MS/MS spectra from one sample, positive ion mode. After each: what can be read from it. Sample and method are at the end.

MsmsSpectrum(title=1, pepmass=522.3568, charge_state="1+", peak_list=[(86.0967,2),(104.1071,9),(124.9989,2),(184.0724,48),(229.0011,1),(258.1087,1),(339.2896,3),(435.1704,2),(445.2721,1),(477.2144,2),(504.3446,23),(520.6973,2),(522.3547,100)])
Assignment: Fragments are those of a lysophosphatidylcholine. Mass fits LPC 18:1, C26H52NO7P, as [M+H]+. Observed at 107 s.
Peaks:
104.1071 = C5H14NO+
124.9989 = C2H6O4P+
184.0724 = C5H15NO4P+
339.2896 = C21H39O3+ (loss of C5H14NO4P)
504.3446 = C26H51NO6P+ (loss of H2O)
522.3547 = C26H53NO7P+ precursor

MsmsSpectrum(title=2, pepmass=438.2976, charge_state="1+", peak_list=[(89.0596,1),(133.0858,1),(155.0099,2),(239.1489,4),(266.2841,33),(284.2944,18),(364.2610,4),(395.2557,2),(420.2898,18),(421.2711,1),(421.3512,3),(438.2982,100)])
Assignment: Lipid LPE O-16:1 (C21H44NO6P, [M+H]+); chains and positions are not fixed. (p = 0.93). Observed at 119 s.
Peaks:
155.0099 = C3H8O5P+
266.2841 = C18H36N+ (loss of C3H9O6P)
284.2944 = C18H38NO+ (loss of C3H7O5P)
364.2610 = C18H39NO4P+ (loss of C3H6O2)
395.2557 = C19H40O6P+ (loss of C2H5N)
438.2982 = C21H45NO6P+ precursor

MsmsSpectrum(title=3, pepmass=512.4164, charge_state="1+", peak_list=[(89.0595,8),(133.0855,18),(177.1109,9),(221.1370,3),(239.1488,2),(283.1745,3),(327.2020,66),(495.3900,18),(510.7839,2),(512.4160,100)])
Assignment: Likely formula C26H54O8 ([M+NH4]+, ion C26H58NO8+). (p = 0.97). Observed at 100 s.
Peaks:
89.0595 = C4H9O2+
133.0855 = C6H13O3+
177.1109 = C8H17O4+
221.1370 = C10H21O5+
283.1745 = C12H27O7+
327.2020 = C14H31O8+ (loss of C12H27N)
495.3900 = C26H55O8+ (loss of NH3)
512.4160 = C26H58NO8+ precursor
Possible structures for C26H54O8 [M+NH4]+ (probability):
0.18 Dodecylheptaglycol, CCCCCCCCCCCCOCCOCCOCCOCCOCCOCCOCCO
0.07 CCCCCCCCCCC(C)OCCOCCOCCOCCOCCOCCOCCO (in silico)
0.06 CCCCCCCC(CCCC)OCCOCCOCCOCCOCCOCCOCCO
0.69 not listed

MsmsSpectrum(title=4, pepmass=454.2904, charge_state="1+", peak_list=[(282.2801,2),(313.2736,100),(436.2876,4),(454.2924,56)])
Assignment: Level 3: LPE 16:0 | C21H44NO7P | [M+H]+. Observed at 95 s.
Peaks:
313.2736 = C19H37O3+ (loss of C2H8NO4P)
454.2924 = C21H45NO7P+ precursor

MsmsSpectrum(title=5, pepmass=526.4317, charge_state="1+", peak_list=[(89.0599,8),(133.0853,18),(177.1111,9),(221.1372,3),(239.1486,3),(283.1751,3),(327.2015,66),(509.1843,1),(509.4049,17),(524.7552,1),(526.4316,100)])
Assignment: Likely formula C27H56O8 ([M+NH4]+, ion C27H60NO8+). (p = 0.92). Observed at 118 s.
Peaks:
239.1486 = C10H23O6+
283.1751 = C12H27O7+
327.2015 = C14H31O8+ (loss of C13H29N)
509.4049 = C27H57O8+ (loss of NH3)
526.4316 = C27H60NO8+ precursor

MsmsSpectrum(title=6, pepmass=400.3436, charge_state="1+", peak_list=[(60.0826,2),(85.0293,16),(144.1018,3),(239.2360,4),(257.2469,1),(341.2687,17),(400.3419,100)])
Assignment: The ion is C23H46NO4+. Class: Fatty Acyls. (p = 1.00). Observed at 102 s.
Peaks:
144.1018 = C7H14NO2+
239.2360 = C16H31O+ (loss of C7H15NO3)
257.2469 = C16H33O2+ (loss of C7H13NO2)
341.2687 = C20H37O4+ (loss of C3H9N)
400.3419 = C23H46NO4+ precursor

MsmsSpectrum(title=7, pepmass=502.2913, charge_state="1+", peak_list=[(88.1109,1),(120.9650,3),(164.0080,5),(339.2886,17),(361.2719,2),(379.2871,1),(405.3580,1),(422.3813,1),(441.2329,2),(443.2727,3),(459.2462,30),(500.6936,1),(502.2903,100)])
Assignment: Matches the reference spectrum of LPE 18:1: C23H46NO7P, ion [M+Na]+. Observed at 105 s.
Peaks:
164.0080 = C2H8NNaO4P+
339.2886 = C21H39O3+ (loss of C2H7NNaO4P)
361.2719 = C21H38NaO3+ (loss of C2H8NO4P)
459.2462 = C21H41NaO7P+ (loss of C2H5N)
502.2903 = C23H46NNaO7P+ precursor

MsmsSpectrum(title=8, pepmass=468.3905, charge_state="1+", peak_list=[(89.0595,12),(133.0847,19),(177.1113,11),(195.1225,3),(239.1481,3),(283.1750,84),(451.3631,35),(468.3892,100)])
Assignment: Likely formula C24H50O7 ([M+NH4]+, ion C24H54NO7+). (p = 0.98). Observed at 102 s.
Peaks:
239.1481 = C10H23O6+
283.1750 = C12H27O7+ (loss of C12H27N)
451.3631 = C24H51O7+ (loss of NH3)
468.3892 = C24H54NO7+ precursor
Possible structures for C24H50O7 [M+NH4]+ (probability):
0.45 Hexaethylene glycol monododecyl ether, CCCCCCCCCCCCOCCOCCOCCOCCOCCOCCO
0.04 CCCCCCCCCCC(C)OCCOCCOCCOCCOCCOCCO (in silico)
0.03 CCCCCCCC(CCCC)OCCOCCOCCOCCOCCOCCO
0.48 not listed

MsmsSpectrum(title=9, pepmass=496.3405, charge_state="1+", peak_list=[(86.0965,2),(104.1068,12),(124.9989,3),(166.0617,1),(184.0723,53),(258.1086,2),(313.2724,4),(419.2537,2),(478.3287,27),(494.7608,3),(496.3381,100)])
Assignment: Level 3: LPC 16:0 | C24H50NO7P | [M+H]+. Observed at 97 s.
Peaks:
86.0965 = C5H12N+
104.1068 = C5H14NO+
124.9989 = C2H6O4P+
184.0723 = C5H15NO4P+
313.2724 = C19H37O3+ (loss of C5H14NO4P)
478.3287 = C24H49NO6P+ (loss of H2O)
496.3381 = C24H51NO7P+ precursor

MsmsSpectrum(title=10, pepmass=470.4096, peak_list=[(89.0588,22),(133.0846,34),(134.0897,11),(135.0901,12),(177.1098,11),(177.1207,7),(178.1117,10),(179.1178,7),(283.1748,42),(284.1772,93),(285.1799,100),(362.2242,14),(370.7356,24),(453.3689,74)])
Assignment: No annotation. Observed at 105 s.

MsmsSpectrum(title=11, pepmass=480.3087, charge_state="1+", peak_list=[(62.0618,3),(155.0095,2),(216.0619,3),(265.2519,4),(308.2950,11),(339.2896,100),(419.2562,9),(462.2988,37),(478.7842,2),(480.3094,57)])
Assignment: lysophosphatidylethanolamine; LPE 18:1; C23H46NO7P; [M+H]+. Double-bond position and branching are not determined. Observed at 115 s.
Peaks:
308.2950 = C20H38NO+ (loss of C3H9O6P)
339.2896 = C21H39O3+ (loss of C2H8NO4P)
419.2562 = C21H40O6P+ (loss of C2H7NO)
462.2988 = C23H45NO6P+ (loss of H2O)
480.3094 = C23H47NO7P+ precursor

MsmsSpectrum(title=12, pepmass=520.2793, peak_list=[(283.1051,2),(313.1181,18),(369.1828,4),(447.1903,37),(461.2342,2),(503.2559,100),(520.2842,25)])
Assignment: Unknown. Observed at 122 s.

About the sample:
Organism: Mus musculus
Material: sciatic nerve
Strain: C57BL/6
Time: 24 weeks of age
Treatment: high-fat diet
Project: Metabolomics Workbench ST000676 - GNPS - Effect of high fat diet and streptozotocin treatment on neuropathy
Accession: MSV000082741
